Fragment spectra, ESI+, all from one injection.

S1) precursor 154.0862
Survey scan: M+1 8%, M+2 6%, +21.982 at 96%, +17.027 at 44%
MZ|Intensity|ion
69.0344|4|
72.0815|2|
126.0915|100|C7H12NO+
136.0482|14|
154.0858|4|precursor
Call: Composition C8H12NO2+; not identified further. Estimated probability 0.99. RT = 0.4 min.
Chance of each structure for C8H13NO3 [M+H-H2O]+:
Levetiracetam acid, CCC(C(=O)O)N1CCCC1=O 0.23
other 0.77

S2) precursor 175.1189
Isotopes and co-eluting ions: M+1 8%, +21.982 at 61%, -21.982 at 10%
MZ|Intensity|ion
60.0565|57|
62.8888|4|
70.0659|78|C4H8N+
72.0815|7|C4H10N+
88.0757|5|
97.8940|4|
112.0874|12|C5H10N3+
116.0708|67|C5H10NO2+ (piece *CCCC(N)C(=O)O)
130.0974|28|C5H12N3O+
158.0917|30|
166.8260|5|
175.1189|100|precursor
Call: Neutral formula C6H14N4O2 ([M+H]+); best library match Arginine, SMILES N=C(N)NCCCC(N)C(=O)O. Belongs to Carboxylic acids and derivatives. RT = 0.4 min

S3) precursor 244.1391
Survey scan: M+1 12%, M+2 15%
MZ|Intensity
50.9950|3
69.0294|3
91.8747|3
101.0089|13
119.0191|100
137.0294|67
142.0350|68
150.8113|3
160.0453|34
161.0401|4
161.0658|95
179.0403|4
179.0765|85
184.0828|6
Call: No annotation. RT = 0.6 min

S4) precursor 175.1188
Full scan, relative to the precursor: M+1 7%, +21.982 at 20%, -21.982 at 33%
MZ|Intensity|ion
56.0457|6|
60.0565|70|
70.0659|76|C4H8N+
78.0417|7|
105.0952|6|
116.0709|67|C5H10NO2+ (piece *CCCC(N)C(=O)O)
127.0901|9|
130.0971|27|C5H12N3O+
158.0924|23|C6H12N3O2+
175.1189|100|precursor
Call: Level 2: Arginine | C6H14N4O2 | [M+H]+ | N=C(N)NCCCC(N)C(=O)O. RT = 0.6 min

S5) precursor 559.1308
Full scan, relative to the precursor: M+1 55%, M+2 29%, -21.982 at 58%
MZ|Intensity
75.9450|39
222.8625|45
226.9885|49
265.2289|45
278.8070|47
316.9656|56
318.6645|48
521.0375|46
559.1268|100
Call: No annotation. RT = 0.6 min

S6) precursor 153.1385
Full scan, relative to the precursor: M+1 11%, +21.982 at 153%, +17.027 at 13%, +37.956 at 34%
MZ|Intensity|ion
55.0225|4|
73.8772|5|
108.0811|6|C7H10N+
124.0999|7|
153.1385|100|precursor
Call: Composition C9H17N2+; not identified further. Estimated probability 0.97. RT = 0.7 min

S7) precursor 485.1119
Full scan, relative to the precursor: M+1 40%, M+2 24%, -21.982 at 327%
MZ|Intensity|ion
50.8963|38|
66.9992|39|CHF2O+
110.9069|43|
135.1125|45|C5H15N2O2+
485.1117|100|precursor
Call: Composition C23H21F3N2NaO3S+; not identified further. This ion alone may not settle the call. Estimated probability 0.92. RT = 0.8 min

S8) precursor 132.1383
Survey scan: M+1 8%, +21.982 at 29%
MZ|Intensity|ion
58.0659|5|C3H8N+
72.0815|25|C4H10N+
86.0970|85|C5H12N+
90.0919|31|C4H12NO+
114.0914|7|
115.0788|4|
115.1357|7|
132.1384|100|precursor
Call: Composition C7H18NO+; not identified further. Likely class: Organonitrogen compounds. Estimated probability 1.00. RT = 0.9 min

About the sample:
Organism or sample type: Homo sapiens
Instrument: Thermo Scientific Q Exactive Orbitrap
Material: cerebrospinal fluid
Time: 12 months after transplantation
Method: lipidomics positive mode
Treatment: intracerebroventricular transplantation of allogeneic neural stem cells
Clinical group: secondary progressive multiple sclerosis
Sample: time group: FU12
Project: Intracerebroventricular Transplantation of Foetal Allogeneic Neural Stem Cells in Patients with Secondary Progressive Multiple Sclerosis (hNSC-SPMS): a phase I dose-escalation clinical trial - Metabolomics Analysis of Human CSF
